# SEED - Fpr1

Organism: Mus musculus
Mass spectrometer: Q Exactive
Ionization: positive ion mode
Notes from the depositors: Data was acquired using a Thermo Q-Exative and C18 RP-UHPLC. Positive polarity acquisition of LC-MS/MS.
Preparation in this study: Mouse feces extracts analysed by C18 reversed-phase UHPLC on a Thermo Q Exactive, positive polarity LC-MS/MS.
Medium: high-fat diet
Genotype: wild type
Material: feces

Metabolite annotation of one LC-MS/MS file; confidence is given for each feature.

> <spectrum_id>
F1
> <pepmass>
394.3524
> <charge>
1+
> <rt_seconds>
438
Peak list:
mass=89.0597 | relInt=100
mass=195.1227 | relInt=89 | ion=C8H19O5+ (loss of C13H29N)
mass=133.0859 | relInt=52
mass=71.0857 | relInt=19 | ion=C5H11+
mass=57.0703 | relInt=14 | ion=C4H9+
mass=73.0286 | relInt=12 | ion=C3H5O2+
mass=85.1011 | relInt=12 | ion=C6H13+
mass=107.0705 | relInt=11 | ion=C4H11O3+
mass=177.1123 | relInt=10
mass=377.3265 | relInt=7 | ion=C21H45O5+ (loss of NH3)
mass=151.0965 | relInt=5 | ion=C6H15O4+
mass=196.1260 | relInt=5
mass=349.2949 | relInt=2
mass=85.0647 | relInt=2
mass=80.9477 | relInt=2
mass=70.0655 | relInt=1
mass=222.2793 | relInt=1
mass=90.0632 | relInt=1
mass=239.8125 | relInt=1
Call: C21H48NO5+; most likely C21H44O5 as [M+NH4]+. No structure assigned. Likely class: Organooxygen compounds.
Chance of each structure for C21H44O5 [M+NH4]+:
  2-[2-[2-(2-tridecoxyethoxy)ethoxy]ethoxy]ethanol, CCCCCCCCCCCCCOCCOCCOCCOCCO (0.30)
  2-[2-[2-[2-(11-methyldodecoxy)ethoxy]ethoxy]ethoxy]ethanol, CC(C)CCCCCCCCCCOCCOCCOCCOCCO (0.05)
  none of these (0.65)

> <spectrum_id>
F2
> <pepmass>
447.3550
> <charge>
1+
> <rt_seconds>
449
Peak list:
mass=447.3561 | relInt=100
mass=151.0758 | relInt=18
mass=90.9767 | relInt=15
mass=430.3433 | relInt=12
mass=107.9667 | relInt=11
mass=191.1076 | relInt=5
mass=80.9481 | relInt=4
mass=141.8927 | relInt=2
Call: Unassigned.

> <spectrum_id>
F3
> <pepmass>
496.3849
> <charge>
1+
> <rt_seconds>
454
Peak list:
mass=89.0596 | relInt=100 | ion=C4H9O2+
mass=73.0286 | relInt=79 | ion=C3H5O2+
mass=71.0858 | relInt=38 | ion=C5H11+
mass=133.0856 | relInt=35 | ion=C6H13O3+
mass=57.0704 | relInt=30 | ion=C4H9+
mass=85.1013 | relInt=24 | ion=C6H13+
mass=177.1131 | relInt=11
mass=451.3596 | relInt=9
mass=90.9763 | relInt=8
mass=283.1748 | relInt=8 | ion=C12H27O7+
mass=447.3476 | relInt=8
mass=80.9481 | relInt=7
mass=189.9776 | relInt=7
mass=406.9031 | relInt=7
mass=296.1086 | relInt=7
mass=237.2929 | relInt=7
mass=406.0097 | relInt=6
mass=113.9518 | relInt=6
mass=408.8725 | relInt=6
mass=146.9071 | relInt=6
mass=439.1925 | relInt=6
mass=96.9417 | relInt=6
mass=64.9778 | relInt=6
mass=53.0335 | relInt=5
Call: C25H54NO8+; most likely C25H50O8 as [M+NH4]+. No structure assigned. Likely class: Carboxylic acids and derivatives.
Chance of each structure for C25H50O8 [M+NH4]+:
  CCCCCCCCCCCCOCCOCCOCCOCCOCCOCCOC=O (in silico) (0.18)
  none of these (0.82)

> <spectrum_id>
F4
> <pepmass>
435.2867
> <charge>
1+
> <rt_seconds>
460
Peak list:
mass=112.9998 | relInt=100 | ion=CH6O4P+
mass=169.0261 | relInt=91 | ion=C4H10O5P+
mass=90.9765 | relInt=22
mass=95.0853 | relInt=15 | ion=C7H11+
mass=187.0363 | relInt=14 | ion=C4H12O6P+
mass=81.0699 | relInt=8 | ion=C6H9+
mass=89.0596 | relInt=8
mass=80.9477 | relInt=6
mass=109.1008 | relInt=5 | ion=C8H13+
mass=83.0854 | relInt=5 | ion=C6H11+
mass=67.0545 | relInt=5 | ion=C5H7+
mass=57.0705 | relInt=5 | ion=C4H9+
mass=153.0538 | relInt=4 | ion=C8H9O3+
mass=371.8628 | relInt=4
mass=82.9447 | relInt=4
mass=133.0855 | relInt=4
mass=253.8364 | relInt=3
mass=243.2576 | relInt=3
mass=69.0701 | relInt=3
mass=111.1273 | relInt=3
Call: C22H44O6P+; most likely C22H43O6P as [M+H]+. No structure assigned.
Chance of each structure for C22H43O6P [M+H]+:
  CCCCCCCCC=CCCCCCCC=COCC(O)COP(=O)(O)OC (in silico) (0.15)
  none of these (0.85)

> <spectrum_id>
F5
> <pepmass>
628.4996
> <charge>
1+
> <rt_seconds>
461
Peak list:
mass=89.0596 | relInt=100 | ion=C4H9O2+
mass=133.0859 | relInt=49 | ion=C6H13O3+
mass=71.0859 | relInt=26 | ion=C5H11+
mass=85.1014 | relInt=25 | ion=C6H13+
mass=57.0704 | relInt=23 | ion=C4H9+
mass=177.1122 | relInt=11 | ion=C8H17O4+
mass=73.0288 | relInt=6 | ion=C3H5O2+
mass=577.4672 | relInt=5
mass=399.7433 | relInt=5
mass=447.3460 | relInt=5
mass=171.8505 | relInt=5
mass=141.9847 | relInt=5
mass=117.0908 | relInt=5 | ion=C6H13O2+
mass=69.0701 | relInt=4 | ion=C5H9+
mass=53.9790 | relInt=4
Call: C32H70NO10+; most likely C32H66O10 as [M+NH4]+. No structure assigned. Likely class: Organooxygen compounds.
Chance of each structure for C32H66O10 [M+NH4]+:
  CCCCCCCCCCCCCCOCCOCCOCCOCCOCCOCCOCCOCCOCCO (0.50)
  none of these (0.50)

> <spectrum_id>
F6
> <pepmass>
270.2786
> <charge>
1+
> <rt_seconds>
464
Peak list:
mass=270.2788 | relInt=100 | ion=C17H36NO+ (precursor)
mass=158.1540 | relInt=35 | ion=C9H20NO+ (loss of C8H16)
mass=71.0857 | relInt=29 | ion=C5H11+ (loss of C12H25NO)
mass=57.0704 | relInt=20 | ion=C4H9+
mass=228.2324 | relInt=9 | ion=C14H30NO+ (loss of C3H6)
mass=69.0703 | relInt=2 | ion=C5H9+
mass=184.8889 | relInt=2
mass=83.0858 | relInt=2 | ion=C6H11+ (loss of C11H25NO)
mass=123.8853 | relInt=2
mass=97.1014 | relInt=2 | ion=C7H13+ (loss of C10H23NO)
mass=82.9450 | relInt=1
mass=85.1013 | relInt=1 | ion=C6H13+ (loss of C11H23NO)
mass=91.0782 | relInt=1
mass=180.2176 | relInt=1
mass=118.8984 | relInt=1
mass=73.0416 | relInt=1
Call: C17H36NO+; most likely C17H35NO as [M+H]+. No structure assigned.
Chance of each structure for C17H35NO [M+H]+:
  N,N-bis(2-ethylhexyl)formamide, CCCCC(CC)CN(C=O)CC(CC)CCCC (0.28)
  N,N-dioctylformamide, CCCCCCCCN(C=O)CCCCCCCC (0.06)
  N-octylnonanamide, CCCCCCCCNC(=O)CCCCCCCC (0.04)
  none of these (0.62)

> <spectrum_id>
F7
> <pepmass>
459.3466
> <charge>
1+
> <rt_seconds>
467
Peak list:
mass=165.0910 | relInt=100 | ion=C10H13O2+
mass=205.1224 | relInt=16 | ion=C13H17O2+
mass=441.3366 | relInt=12 | ion=C29H45O3+ (loss of H2O)
mass=177.0910 | relInt=11 | ion=C11H13O2+
mass=149.0961 | relInt=11 | ion=C10H13O+
mass=81.0699 | relInt=10 | ion=C6H9+
mass=191.1064 | relInt=8 | ion=C12H15O2+
mass=95.0854 | relInt=8 | ion=C7H11+
mass=109.1011 | relInt=8 | ion=C8H13+
mass=203.1067 | relInt=7 | ion=C13H15O2+
mass=69.0702 | relInt=7 | ion=C5H9+
mass=163.1118 | relInt=7 | ion=C11H15O+
mass=199.1118 | relInt=7 | ion=C14H15O+
mass=83.0856 | relInt=7 | ion=C6H11+
mass=97.1012 | relInt=6 | ion=C7H13+
mass=166.0943 | relInt=6
mass=413.3445 | relInt=5
mass=123.1167 | relInt=4 | ion=C9H15+
mass=149.1321 | relInt=4 | ion=C11H17+
mass=175.1119 | relInt=4 | ion=C12H15O+
mass=201.1277 | relInt=4
mass=135.1168 | relInt=4
mass=459.3499 | relInt=3 | ion=C29H47O4+ (precursor)
mass=121.1009 | relInt=3
mass=189.1274 | relInt=3
mass=111.1167 | relInt=3
mass=231.1377 | relInt=3
mass=93.0699 | relInt=3
Call: Composition C29H47O4+; not identified further. Likely class: Prenol lipids.

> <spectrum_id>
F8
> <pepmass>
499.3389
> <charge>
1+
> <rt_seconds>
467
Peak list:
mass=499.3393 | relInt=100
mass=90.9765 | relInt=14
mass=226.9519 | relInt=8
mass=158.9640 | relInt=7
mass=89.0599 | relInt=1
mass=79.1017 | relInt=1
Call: No annotation.

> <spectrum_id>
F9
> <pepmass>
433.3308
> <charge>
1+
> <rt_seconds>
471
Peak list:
mass=177.0910 | relInt=100 | ion=C11H13O2+
mass=137.0597 | relInt=57 | ion=C8H9O2+
mass=191.1064 | relInt=28 | ion=C12H15O2+
mass=163.0754 | relInt=18 | ion=C10H11O2+
mass=178.0944 | relInt=7
mass=415.3195 | relInt=4 | ion=C27H43O3+ (loss of H2O)
mass=90.9766 | relInt=3
mass=81.0700 | relInt=3
mass=80.9480 | relInt=2
mass=205.1227 | relInt=2
mass=192.1091 | relInt=2
mass=138.0628 | relInt=2
mass=397.3120 | relInt=2
mass=69.0703 | relInt=2
mass=161.0961 | relInt=1
mass=414.3104 | relInt=1
mass=388.3256 | relInt=1
Call: Composition C27H45O4+; not identified further. Likely class: Prenol lipids.

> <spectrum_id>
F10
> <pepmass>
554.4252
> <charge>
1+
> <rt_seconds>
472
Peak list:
mass=89.0598 | relInt=100 | ion=C4H9O2+
mass=73.0286 | relInt=89 | ion=C3H5O2+
mass=133.0859 | relInt=61 | ion=C6H13O3+
mass=71.0858 | relInt=38 | ion=C5H11+
mass=57.0703 | relInt=37 | ion=C4H9+
mass=85.1011 | relInt=33 | ion=C6H13+
mass=177.1117 | relInt=12 | ion=C8H17O4+
mass=327.2016 | relInt=9 | ion=C14H31O8+
mass=309.1835 | relInt=6
mass=61.0119 | relInt=5
mass=62.9471 | relInt=5
mass=74.8773 | relInt=5
Call: C28H60NO9+; most likely C28H56O9 as [M+NH4]+. No structure assigned.
Chance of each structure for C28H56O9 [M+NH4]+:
  CCCCCCCCCCCCCC(=O)OCCOCCOCCOCCOCCOCCOCCO (0.25)
  none of these (0.75)

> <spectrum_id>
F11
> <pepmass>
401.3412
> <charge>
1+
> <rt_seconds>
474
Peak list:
mass=109.0648 | relInt=100 | ion=C7H9O+
mass=97.0648 | relInt=98 | ion=C6H9O+
mass=401.3413 | relInt=57 | ion=C27H45O2+ (precursor)
mass=383.3313 | relInt=18 | ion=C27H43O+ (loss of H2O)
mass=69.0702 | relInt=15 | ion=C5H9+
mass=299.2357 | relInt=12 | ion=C21H31O+ (loss of C6H14O)
mass=81.0701 | relInt=12 | ion=C6H9+
mass=95.0856 | relInt=11 | ion=C7H11+
mass=184.8886 | relInt=9
mass=109.1013 | relInt=6 | ion=C8H13+
mass=283.2624 | relInt=5 | ion=C18H35O2+ (loss of C9H10)
mass=80.9480 | relInt=4
mass=121.1013 | relInt=4 | ion=C9H13+
mass=83.0492 | relInt=4 | ion=C5H7O+
mass=281.2238 | relInt=4
mass=123.0804 | relInt=4 | ion=C8H11O+
mass=365.3206 | relInt=4 | ion=C27H41+ (loss of 2 H2O)
mass=98.0681 | relInt=4
mass=149.1333 | relInt=4
mass=161.1327 | relInt=3
mass=216.2059 | relInt=3
mass=83.0857 | relInt=3
mass=97.1012 | relInt=3
mass=187.1498 | relInt=3
mass=111.1168 | relInt=3
mass=137.1316 | relInt=3
mass=273.2227 | relInt=3
mass=57.0704 | relInt=3
Call: Composition C27H45O2+; not identified further. Likely class: Steroids and steroid derivatives.

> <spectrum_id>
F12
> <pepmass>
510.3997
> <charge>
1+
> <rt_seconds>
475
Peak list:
mass=89.0597 | relInt=100 | ion=C4H9O2+
mass=73.0287 | relInt=82 | ion=C3H5O2+
mass=133.0860 | relInt=56 | ion=C6H13O3+
mass=57.0702 | relInt=39 | ion=C4H9+
mass=71.0858 | relInt=35 | ion=C5H11+
mass=283.1754 | relInt=26 | ion=C12H27O7+
mass=85.1012 | relInt=21 | ion=C6H13+
mass=90.9765 | relInt=21
mass=177.1120 | relInt=12 | ion=C8H17O4+
mass=336.2876 | relInt=6
mass=382.7058 | relInt=6
mass=57.0679 | relInt=5
Call: C26H56NO8+; most likely C26H52O8 as [M+NH4]+. No structure assigned. Likely class: Carboxylic acids and derivatives.
Chance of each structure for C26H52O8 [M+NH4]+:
  CCCCCCCCCCCCCOCCOCCOCCOCCOCCOCCOC=O (in silico) (0.05)
  CCCCCCCCCCCCCC(=O)OCCOCCOCCOCCOCCOCCO (0.05)
  none of these (0.90)

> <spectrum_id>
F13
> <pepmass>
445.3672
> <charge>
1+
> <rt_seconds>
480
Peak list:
mass=165.0911 | relInt=100 | ion=C10H13O2+
mass=69.0702 | relInt=22 | ion=C5H9+
mass=205.1224 | relInt=15 | ion=C13H17O2+
mass=83.0856 | relInt=15 | ion=C6H11+
mass=427.3585 | relInt=13 | ion=C29H47O2+ (loss of H2O)
mass=149.0961 | relInt=10 | ion=C10H13O+
mass=97.1012 | relInt=8 | ion=C7H13+
mass=81.0701 | relInt=8 | ion=C6H9+
mass=203.1067 | relInt=7 | ion=C13H15O2+
mass=57.0704 | relInt=7 | ion=C4H9+
mass=163.1118 | relInt=7 | ion=C11H15O+
mass=191.1067 | relInt=6 | ion=C12H15O2+
mass=71.0858 | relInt=5 | ion=C5H11+
mass=95.0855 | relInt=5 | ion=C7H11+
mass=177.0906 | relInt=5 | ion=C11H13O2+
mass=166.0945 | relInt=5
mass=111.1166 | relInt=4 | ion=C8H15+
mass=55.0547 | relInt=4 | ion=C4H7+
mass=231.1387 | relInt=4
mass=109.1011 | relInt=3
mass=219.1368 | relInt=3
mass=203.1438 | relInt=3
mass=123.1169 | relInt=3
mass=175.1118 | relInt=3
mass=90.9766 | relInt=3
mass=139.0757 | relInt=2
mass=137.0961 | relInt=2
mass=85.1012 | relInt=1
Call: Composition C29H49O3+; not identified further. Likely class: Prenol lipids.

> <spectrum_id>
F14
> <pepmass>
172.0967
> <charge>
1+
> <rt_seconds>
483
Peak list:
mass=87.0441 | relInt=100 | ion=C4H7O2+ (loss of C4H7NO)
mass=172.0969 | relInt=20 | ion=C8H14NO3+ (precursor)
mass=89.0709 | relInt=14
mass=72.0447 | relInt=9 | ion=C3H6NO+ (loss of C5H8O2)
mass=149.9406 | relInt=7
mass=130.0610 | relInt=6
mass=83.0857 | relInt=4
mass=131.9298 | relInt=3
mass=112.0756 | relInt=2
mass=86.0602 | relInt=2
mass=100.1116 | relInt=1
mass=148.9772 | relInt=1
mass=88.0472 | relInt=1
mass=90.9031 | relInt=1
mass=109.1010 | relInt=1
mass=130.1590 | relInt=1
Call: Composition C8H14NO3+; not identified further.

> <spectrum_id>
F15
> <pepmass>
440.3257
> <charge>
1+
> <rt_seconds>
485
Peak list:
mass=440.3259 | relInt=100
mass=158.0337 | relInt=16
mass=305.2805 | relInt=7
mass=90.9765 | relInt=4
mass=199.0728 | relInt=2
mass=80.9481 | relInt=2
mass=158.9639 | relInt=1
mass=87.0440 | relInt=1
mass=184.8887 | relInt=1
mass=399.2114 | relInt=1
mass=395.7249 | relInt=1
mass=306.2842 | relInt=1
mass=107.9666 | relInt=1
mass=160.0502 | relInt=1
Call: No annotation.

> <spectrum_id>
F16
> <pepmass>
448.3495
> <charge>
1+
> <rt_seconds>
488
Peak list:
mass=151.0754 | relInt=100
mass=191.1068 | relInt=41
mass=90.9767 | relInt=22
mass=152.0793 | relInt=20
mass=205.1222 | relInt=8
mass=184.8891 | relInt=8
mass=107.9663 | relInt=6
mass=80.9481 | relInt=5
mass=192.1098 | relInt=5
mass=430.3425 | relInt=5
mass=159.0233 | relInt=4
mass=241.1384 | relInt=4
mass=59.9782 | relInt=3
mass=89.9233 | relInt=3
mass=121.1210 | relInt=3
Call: Not annotated.

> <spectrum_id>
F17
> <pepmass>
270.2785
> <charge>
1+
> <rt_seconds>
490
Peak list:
mass=270.2787 | relInt=100 | ion=C17H36NO+ (precursor)
mass=57.0703 | relInt=13 | ion=C4H9+
mass=71.0857 | relInt=10 | ion=C5H11+ (loss of C12H25NO)
mass=184.8893 | relInt=5
mass=85.1013 | relInt=5 | ion=C6H13+ (loss of C11H23NO)
mass=97.1014 | relInt=1 | ion=C7H13+ (loss of C10H23NO)
mass=83.0852 | relInt=1 | ion=C6H11+ (loss of C11H25NO)
mass=69.0703 | relInt=1 | ion=C5H9+
mass=55.0547 | relInt=1 | ion=C4H7+
mass=99.0442 | relInt=1
mass=163.1481 | relInt=1
mass=119.8612 | relInt=1
mass=127.0121 | relInt=1
Call: Composition C17H36NO+; not identified further.

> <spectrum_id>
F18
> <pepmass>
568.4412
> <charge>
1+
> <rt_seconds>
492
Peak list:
mass=73.0286 | relInt=100 | ion=C3H5O2+
mass=89.0597 | relInt=81 | ion=C4H9O2+
mass=133.0858 | relInt=42 | ion=C6H13O3+
mass=71.0858 | relInt=23 | ion=C5H11+
mass=85.1012 | relInt=22 | ion=C6H13+
mass=57.0703 | relInt=22 | ion=C4H9+
mass=177.1112 | relInt=14 | ion=C8H17O4+
mass=90.9763 | relInt=13
mass=80.9481 | relInt=8
mass=184.8898 | relInt=7
mass=107.1255 | relInt=6
Call: C29H62NO9+; most likely C29H58O9 as [M+NH4]+. No structure assigned. Likely class: Carboxylic acids and derivatives.

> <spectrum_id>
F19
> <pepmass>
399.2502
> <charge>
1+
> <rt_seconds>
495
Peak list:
mass=57.0703 | relInt=100 | ion=C4H9+
mass=199.0730 | relInt=59 | ion=C6H16O5P+
mass=101.0960 | relInt=30 | ion=C6H13O+
mass=299.1599 | relInt=27
mass=55.0548 | relInt=22 | ion=C4H7+
mass=184.8892 | relInt=15
mass=83.0856 | relInt=13 | ion=C6H11+
mass=129.0546 | relInt=12 | ion=C6H9O3+
mass=143.0108 | relInt=10 | ion=C2H8O5P+
mass=111.0440 | relInt=10 | ion=C6H7O2+
mass=117.9597 | relInt=9
mass=80.9480 | relInt=8
mass=133.9736 | relInt=8
mass=150.1725 | relInt=8
mass=71.0859 | relInt=7 | ion=C5H11+
mass=147.0650 | relInt=7 | ion=C6H11O4+
Call: Tri(butoxyethyl)phosphate, CCCCOCCOP(=O)(OCCOCCCC)OCCOCCCC; C18H39O7P, [M+H]+. No standard was run. Likely class: Organic phosphoric acids and derivatives.
Chance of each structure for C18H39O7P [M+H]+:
  Tri(butoxyethyl)phosphate, CCCCOCCOP(=O)(OCCOCCCC)OCCOCCCC (0.93)
  none of these (0.07)

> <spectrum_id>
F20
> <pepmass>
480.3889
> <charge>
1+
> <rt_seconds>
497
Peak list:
mass=89.0597 | relInt=100
mass=73.0287 | relInt=55 | ion=C3H5O2+
mass=133.0860 | relInt=49
mass=239.1489 | relInt=36 | ion=C10H23O6+
mass=71.0857 | relInt=32 | ion=C5H11+
mass=57.0703 | relInt=24 | ion=C4H9+
mass=85.1012 | relInt=23 | ion=C6H13+
mass=80.9480 | relInt=11
mass=90.9767 | relInt=10
mass=435.3673 | relInt=9 | ion=C24H51O6+ (loss of CH3NO)
mass=177.1118 | relInt=8
mass=278.3365 | relInt=6
mass=184.8876 | relInt=5
mass=331.2151 | relInt=5
mass=250.1563 | relInt=5
mass=58.9696 | relInt=5
mass=130.8781 | relInt=5
mass=88.8745 | relInt=4
Call: C25H54NO7+; most likely C25H50O7 as [M+NH4]+. No structure assigned. Likely class: Carboxylic acids and derivatives.
Chance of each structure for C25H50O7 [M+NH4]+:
  CCCCCCCCCCCCCCOCCOCCOCCOCCOCCOC=O (in silico) (0.11)
  CCCCCCCCCCCCCOCCOCCOCCOCCOCCOC(C)=O (0.05)
  none of these (0.84)

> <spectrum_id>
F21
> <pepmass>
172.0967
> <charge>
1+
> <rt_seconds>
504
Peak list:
mass=87.0441 | relInt=100 | ion=C4H7O2+ (loss of C4H7NO)
mass=172.0969 | relInt=22 | ion=C8H14NO3+ (precursor)
mass=89.0709 | relInt=11
mass=72.0447 | relInt=9 | ion=C3H6NO+ (loss of C5H8O2)
mass=149.9404 | relInt=5
mass=130.0611 | relInt=4
mass=86.0602 | relInt=3
mass=83.0858 | relInt=2
mass=88.0477 | relInt=2
mass=101.0597 | relInt=1
mass=130.1591 | relInt=1
Call: Composition C8H14NO3+; not identified further.

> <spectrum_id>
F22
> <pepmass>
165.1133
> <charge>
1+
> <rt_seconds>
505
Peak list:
mass=124.0868 | relInt=100 | ion=C6H10N3+ (loss of C2H3N)
mass=148.0868 | relInt=52 | ion=C8H10N3+ (loss of NH3)
mass=107.0603 | relInt=45 | ion=C6H7N2+ (loss of C2H6N2)
mass=165.1134 | relInt=27 | ion=C8H13N4+ (precursor)
mass=142.9669 | relInt=13
mass=83.0604 | relInt=12 | ion=C4H7N2+ (loss of C4H6N2)
mass=125.0710 | relInt=11
mass=87.0441 | relInt=9
mass=80.9479 | relInt=8
mass=59.0608 | relInt=7 | ion=C2H7N2+ (loss of C6H6N2)
mass=69.0337 | relInt=7
mass=86.0600 | relInt=5
mass=125.0812 | relInt=4
mass=120.0805 | relInt=3
mass=84.0445 | relInt=3
mass=123.0912 | relInt=2
mass=85.0284 | relInt=2
mass=149.0714 | relInt=2
mass=101.0601 | relInt=2
mass=57.0339 | relInt=1
mass=123.0800 | relInt=1
mass=138.0527 | relInt=1
Call: Composition C8H13N4+; not identified further.
